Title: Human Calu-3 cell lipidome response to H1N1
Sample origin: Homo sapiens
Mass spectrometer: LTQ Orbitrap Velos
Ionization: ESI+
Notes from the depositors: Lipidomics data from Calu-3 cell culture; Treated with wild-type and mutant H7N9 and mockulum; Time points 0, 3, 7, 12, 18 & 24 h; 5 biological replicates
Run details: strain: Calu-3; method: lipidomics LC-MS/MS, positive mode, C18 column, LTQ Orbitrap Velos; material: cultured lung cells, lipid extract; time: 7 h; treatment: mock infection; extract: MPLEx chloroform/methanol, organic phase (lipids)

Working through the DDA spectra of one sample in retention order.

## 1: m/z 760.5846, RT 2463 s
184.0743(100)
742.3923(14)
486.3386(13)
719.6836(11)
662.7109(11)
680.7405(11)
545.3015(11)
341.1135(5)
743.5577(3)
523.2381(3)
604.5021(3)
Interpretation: Level 3: PC 34:1 | C42H82NO8P | [M+H]+. Only the total of carbons and double bonds is known.
Peaks: 184.0743 C5H15NO4P+

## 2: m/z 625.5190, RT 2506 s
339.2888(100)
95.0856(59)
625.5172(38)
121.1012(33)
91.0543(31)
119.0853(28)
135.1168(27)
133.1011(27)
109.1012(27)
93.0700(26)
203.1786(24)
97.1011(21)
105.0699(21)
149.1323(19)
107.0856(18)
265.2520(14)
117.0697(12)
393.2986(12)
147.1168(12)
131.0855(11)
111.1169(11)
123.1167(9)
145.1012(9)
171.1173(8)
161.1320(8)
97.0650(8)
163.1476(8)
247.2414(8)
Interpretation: The ion is C41H69O4+. Class: Glycerolipids. Estimated probability 0.98.
Peaks: 91.0543 C7H7+; 93.0700 C7H9+; 95.0856 C7H11+; 97.0650 C6H9O+; 97.1011 C7H13+; 105.0699 C8H9+; 107.0856 C8H11+; 109.1012 C8H13+; 111.1169 C8H15+; 117.0697 C9H9+; 119.0853 C9H11+; 121.1012 C9H13+; 123.1167 C9H15+; 131.0855 C10H11+; 133.1011 C10H13+; 135.1168 C10H15+; 145.1012 C11H13+; 147.1168 C11H15+; 149.1323 C11H17+; 161.1320 C12H17+; 163.1476 C12H19+; 171.1173 C13H15+; 203.1786 C15H23+; 247.2414 C18H31+; 265.2520 C18H33O+; 339.2888 C21H39O3+; 393.2986 C24H41O4+; 625.5172 C41H69O4+ precursor

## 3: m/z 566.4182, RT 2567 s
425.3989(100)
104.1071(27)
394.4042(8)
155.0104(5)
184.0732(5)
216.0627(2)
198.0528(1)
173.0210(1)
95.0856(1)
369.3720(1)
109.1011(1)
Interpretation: Lipid: LPE 24:0 (C29H60NO7P, [M+H]+). Branching and the place of the chain on the backbone are not determined.
Peaks: 155.0104 C3H8O5P+; 394.4042 C26H52NO+; 425.3989 C27H53O3+

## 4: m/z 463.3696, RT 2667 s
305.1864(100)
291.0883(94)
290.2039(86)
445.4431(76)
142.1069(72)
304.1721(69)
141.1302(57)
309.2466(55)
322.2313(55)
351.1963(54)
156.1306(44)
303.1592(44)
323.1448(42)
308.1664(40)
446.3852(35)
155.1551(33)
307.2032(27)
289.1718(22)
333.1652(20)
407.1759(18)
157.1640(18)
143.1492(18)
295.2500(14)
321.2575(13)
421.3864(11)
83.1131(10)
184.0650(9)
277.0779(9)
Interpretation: Not annotated.

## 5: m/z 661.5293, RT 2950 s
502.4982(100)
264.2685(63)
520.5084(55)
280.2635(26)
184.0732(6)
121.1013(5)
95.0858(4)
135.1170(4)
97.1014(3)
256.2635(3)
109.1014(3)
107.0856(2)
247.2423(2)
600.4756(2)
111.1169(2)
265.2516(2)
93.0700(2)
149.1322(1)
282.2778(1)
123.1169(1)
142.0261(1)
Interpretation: The ion is C36H74N2O6P+. Class: Organic phosphoric acids and derivatives. Estimated probability 1.00.
Peaks: 121.1013 C9H13+; 184.0732 C5H15NO4P+; 264.2685 C18H34N+; 280.2635 C18H34NO+; 502.4982 C34H64NO+; 520.5084 C34H66NO2+

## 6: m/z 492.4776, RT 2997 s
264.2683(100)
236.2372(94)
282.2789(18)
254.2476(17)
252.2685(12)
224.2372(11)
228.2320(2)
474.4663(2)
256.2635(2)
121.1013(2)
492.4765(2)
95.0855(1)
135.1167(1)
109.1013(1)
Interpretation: Lipid: Cer 32:1;O2 (C32H63NO3, [M+H-H2O]+).
Peaks: 224.2372 C15H30N+; 236.2372 C16H30N+; 252.2685 C17H34N+; 254.2476 C16H32NO+; 264.2683 C18H34N+; 282.2789 C18H36NO+; 492.4765 C32H62NO2+ precursor

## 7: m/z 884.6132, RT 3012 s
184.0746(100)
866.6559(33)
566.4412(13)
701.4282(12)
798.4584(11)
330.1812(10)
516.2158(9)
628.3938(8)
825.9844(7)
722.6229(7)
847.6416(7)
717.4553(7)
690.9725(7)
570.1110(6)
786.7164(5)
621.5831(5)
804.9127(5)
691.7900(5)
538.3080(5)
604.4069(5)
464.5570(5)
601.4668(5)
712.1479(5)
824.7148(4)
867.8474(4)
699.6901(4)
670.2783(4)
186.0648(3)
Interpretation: Fragments are those of a phosphatidylcholine. Mass fits PC 44:9, C52H86NO8P, as [M+H]+.
Peaks: 516.2158 C27H35NO7P+; 538.3080 C32H45NO4P+; 621.5831 C40H77O4+

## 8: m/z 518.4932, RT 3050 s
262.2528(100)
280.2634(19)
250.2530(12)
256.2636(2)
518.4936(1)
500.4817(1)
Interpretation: The ion is C34H64NO2+. Class: Sphingolipids. Estimated probability 1.00.
Peaks: 250.2530 C17H32N+; 262.2528 C18H32N+; 280.2634 C18H34NO+; 518.4936 C34H64NO2+ precursor

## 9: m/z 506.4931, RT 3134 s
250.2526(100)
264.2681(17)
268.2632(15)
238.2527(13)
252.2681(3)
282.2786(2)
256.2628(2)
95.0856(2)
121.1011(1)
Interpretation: Ion C33H64NO2+, likely [M+H-H2O]+ of C33H65NO3; structure open. Class: Sphingolipids. Estimated probability 0.98.
Peaks: 238.2527 C16H32N+; 250.2526 C17H32N+; 264.2681 C18H34N+; 268.2632 C17H34NO+

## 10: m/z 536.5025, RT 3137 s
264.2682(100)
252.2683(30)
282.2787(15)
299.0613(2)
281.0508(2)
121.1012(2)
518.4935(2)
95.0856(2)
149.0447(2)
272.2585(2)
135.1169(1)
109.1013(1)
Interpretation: Level 3: Cer 18:1;O2/16:1 | C34H65NO3 | [M+H]+. Double-bond positions are not determined.
Peaks: 252.2683 C17H34N+; 264.2682 C18H34N+; 282.2787 C18H36NO+

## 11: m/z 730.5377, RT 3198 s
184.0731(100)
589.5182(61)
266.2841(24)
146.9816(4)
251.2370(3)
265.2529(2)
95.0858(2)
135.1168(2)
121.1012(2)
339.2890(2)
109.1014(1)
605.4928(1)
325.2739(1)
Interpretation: The ion is C40H77NO8P+. Class: Glycerophospholipids. Estimated probability 0.99.
Peaks: 184.0731 C5H15NO4P+; 266.2841 C18H36N+; 589.5182 C38H69O4+

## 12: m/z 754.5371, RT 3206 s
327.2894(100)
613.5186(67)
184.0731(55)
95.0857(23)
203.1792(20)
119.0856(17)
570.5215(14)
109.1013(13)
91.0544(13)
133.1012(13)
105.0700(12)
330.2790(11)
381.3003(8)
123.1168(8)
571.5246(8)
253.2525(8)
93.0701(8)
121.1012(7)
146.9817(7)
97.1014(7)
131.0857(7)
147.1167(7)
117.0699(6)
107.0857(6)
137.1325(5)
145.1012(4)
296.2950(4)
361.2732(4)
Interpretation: The ion is C42H77NO8P+. Class: Glycerophospholipids. Estimated probability 1.00.
Peaks: 91.0544 C7H7+; 93.0701 C7H9+; 95.0857 C7H11+; 97.1014 C7H13+; 105.0700 C8H9+; 107.0857 C8H11+; 109.1013 C8H13+; 117.0699 C9H9+; 119.0856 C9H11+; 121.1012 C9H13+; 123.1168 C9H15+; 131.0857 C10H11+; 133.1012 C10H13+; 137.1325 C10H17+; 145.1012 C11H13+; 147.1167 C11H15+; 184.0731 C5H15NO4P+; 203.1792 C15H23+; 253.2525 C17H33O+; 296.2950 C19H38NO+; 327.2894 C20H39O3+; 330.2790 C22H36NO+; 361.2732 C23H37O3+; 381.3003 C23H41O4+; 613.5186 C40H69O4+

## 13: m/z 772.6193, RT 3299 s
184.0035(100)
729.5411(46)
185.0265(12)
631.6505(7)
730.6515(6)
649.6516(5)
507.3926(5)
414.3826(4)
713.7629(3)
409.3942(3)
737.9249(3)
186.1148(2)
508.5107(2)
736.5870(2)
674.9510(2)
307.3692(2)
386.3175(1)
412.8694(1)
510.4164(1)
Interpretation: Not annotated.

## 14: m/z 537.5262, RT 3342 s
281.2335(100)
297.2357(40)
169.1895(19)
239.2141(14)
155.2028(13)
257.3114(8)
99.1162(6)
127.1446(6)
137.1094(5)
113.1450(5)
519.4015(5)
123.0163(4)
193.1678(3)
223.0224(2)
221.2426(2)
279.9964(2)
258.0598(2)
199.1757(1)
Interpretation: Unassigned.

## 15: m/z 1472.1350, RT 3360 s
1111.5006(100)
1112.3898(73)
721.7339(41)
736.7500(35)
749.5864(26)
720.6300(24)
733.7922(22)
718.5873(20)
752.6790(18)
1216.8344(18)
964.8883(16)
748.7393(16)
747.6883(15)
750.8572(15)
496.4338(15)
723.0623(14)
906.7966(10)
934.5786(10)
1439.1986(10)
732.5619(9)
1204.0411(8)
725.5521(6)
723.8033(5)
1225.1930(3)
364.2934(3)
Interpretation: Unknown.

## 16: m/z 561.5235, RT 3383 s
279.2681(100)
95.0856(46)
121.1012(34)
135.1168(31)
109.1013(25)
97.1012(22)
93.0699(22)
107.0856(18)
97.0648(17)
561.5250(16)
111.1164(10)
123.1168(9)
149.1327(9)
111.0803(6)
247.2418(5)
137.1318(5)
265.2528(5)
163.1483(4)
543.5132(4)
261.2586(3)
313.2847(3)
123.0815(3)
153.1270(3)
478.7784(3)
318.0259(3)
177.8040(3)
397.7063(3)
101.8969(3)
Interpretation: Tentative composition C37H69O3+. Estimated probability 0.87.
Peaks: 93.0699 C7H9+; 95.0856 C7H11+; 97.0648 C6H9O+; 97.1012 C7H13+; 107.0856 C8H11+; 109.1013 C8H13+; 111.0803 C7H11O+; 111.1164 C8H15+; 121.1012 C9H13+; 123.1168 C9H15+; 135.1168 C10H15+; 137.1318 C10H17+; 149.1327 C11H17+; 247.2418 C18H31+; 265.2528 C18H33O+; 279.2681 C19H35O+; 561.5250 C37H69O3+ precursor

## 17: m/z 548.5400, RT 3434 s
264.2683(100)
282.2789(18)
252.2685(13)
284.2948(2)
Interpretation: Ion C36H70NO2+, likely [M+H-H2O]+ of C36H71NO3; structure open. Class: Sphingolipids. Estimated probability 0.99.
Peaks: 252.2685 C17H34N+; 264.2683 C18H34N+; 282.2789 C18H36NO+

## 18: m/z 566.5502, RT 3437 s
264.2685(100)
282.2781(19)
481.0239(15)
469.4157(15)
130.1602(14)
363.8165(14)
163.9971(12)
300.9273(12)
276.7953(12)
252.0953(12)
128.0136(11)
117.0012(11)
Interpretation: Head-group and chain ions give ceramide: Cer 18:1;O2/18:0, C36H71NO3, [M+H]+.
Peaks: 264.2685 C18H34N+; 282.2781 C18H36NO+

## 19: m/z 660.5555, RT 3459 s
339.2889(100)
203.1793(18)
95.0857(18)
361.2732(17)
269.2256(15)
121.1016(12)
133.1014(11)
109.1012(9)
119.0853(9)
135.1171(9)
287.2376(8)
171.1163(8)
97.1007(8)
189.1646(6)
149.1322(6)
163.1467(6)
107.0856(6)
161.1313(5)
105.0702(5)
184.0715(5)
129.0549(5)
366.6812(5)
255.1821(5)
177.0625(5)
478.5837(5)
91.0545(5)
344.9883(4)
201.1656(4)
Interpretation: Tentative composition C41H74NO5+.
Peaks: 91.0545 C7H7+; 95.0857 C7H11+; 97.1007 C7H13+; 105.0702 C8H9+; 107.0856 C8H11+; 109.1012 C8H13+; 119.0853 C9H11+; 121.1016 C9H13+; 129.0549 C6H9O3+; 133.1014 C10H13+; 135.1171 C10H15+; 149.1322 C11H17+; 171.1163 C13H15+; 189.1646 C14H21+; 203.1793 C15H23+; 269.2256 C20H29+; 287.2376 C20H31O+; 339.2889 C21H39O3+; 361.2732 C23H37O3+

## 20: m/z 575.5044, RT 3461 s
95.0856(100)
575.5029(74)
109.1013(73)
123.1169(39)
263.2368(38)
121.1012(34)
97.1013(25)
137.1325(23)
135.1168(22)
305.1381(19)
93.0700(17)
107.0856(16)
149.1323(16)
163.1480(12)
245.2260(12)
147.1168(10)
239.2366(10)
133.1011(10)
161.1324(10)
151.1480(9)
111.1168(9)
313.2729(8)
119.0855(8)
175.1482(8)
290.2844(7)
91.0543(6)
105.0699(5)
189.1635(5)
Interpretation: The ion is C37H67O4+. Class: Glycerolipids. Estimated probability 0.99.
Peaks: 91.0543 C7H7+; 93.0700 C7H9+; 95.0856 C7H11+; 97.1013 C7H13+; 105.0699 C8H9+; 107.0856 C8H11+; 109.1013 C8H13+; 111.1168 C8H15+; 119.0855 C9H11+; 121.1012 C9H13+; 123.1169 C9H15+; 133.1011 C10H13+; 135.1168 C10H15+; 137.1325 C10H17+; 147.1168 C11H15+; 149.1323 C11H17+; 151.1480 C11H19+; 161.1324 C12H17+; 163.1480 C12H19+; 175.1482 C13H19+; 189.1635 C14H21+; 239.2366 C16H31O+; 245.2260 C18H29+; 263.2368 C18H31O+; 313.2729 C19H37O3+; 575.5029 C37H67O4+ precursor

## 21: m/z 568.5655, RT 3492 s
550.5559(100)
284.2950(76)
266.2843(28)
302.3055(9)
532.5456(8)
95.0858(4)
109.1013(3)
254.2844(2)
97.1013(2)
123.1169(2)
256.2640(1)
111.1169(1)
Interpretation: Lipid Cer 36:0;O2 (C36H73NO3, [M+H]+), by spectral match. Only the total of carbons and double bonds is known. (ceramide).
Peaks: 95.0858 C7H11+; 97.1013 C7H13+; 109.1013 C8H13+; 111.1169 C8H15+; 123.1169 C9H15+; 254.2844 C17H36N+; 266.2843 C18H36N+; 284.2950 C18H38NO+; 302.3055 C18H40NO2+; 532.5456 C36H70NO+; 550.5559 C36H72NO2+

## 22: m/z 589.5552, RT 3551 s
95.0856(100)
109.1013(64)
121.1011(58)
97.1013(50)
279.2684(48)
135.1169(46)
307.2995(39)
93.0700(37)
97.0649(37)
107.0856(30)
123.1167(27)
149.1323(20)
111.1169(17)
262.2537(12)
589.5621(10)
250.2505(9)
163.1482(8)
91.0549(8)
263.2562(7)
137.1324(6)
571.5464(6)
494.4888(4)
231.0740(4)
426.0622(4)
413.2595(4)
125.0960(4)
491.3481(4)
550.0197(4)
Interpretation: The ion is C39H73O3+. Estimated probability 0.99.
Peaks: 91.0549 C7H7+; 93.0700 C7H9+; 95.0856 C7H11+; 97.0649 C6H9O+; 97.1013 C7H13+; 107.0856 C8H11+; 109.1013 C8H13+; 111.1169 C8H15+; 121.1011 C9H13+; 123.1167 C9H15+; 125.0960 C8H13O+; 135.1169 C10H15+; 137.1324 C10H17+; 149.1323 C11H17+; 163.1482 C12H19+; 279.2684 C19H35O+; 307.2995 C21H39O+; 571.5464 C39H71O2+; 589.5621 C39H73O3+ precursor
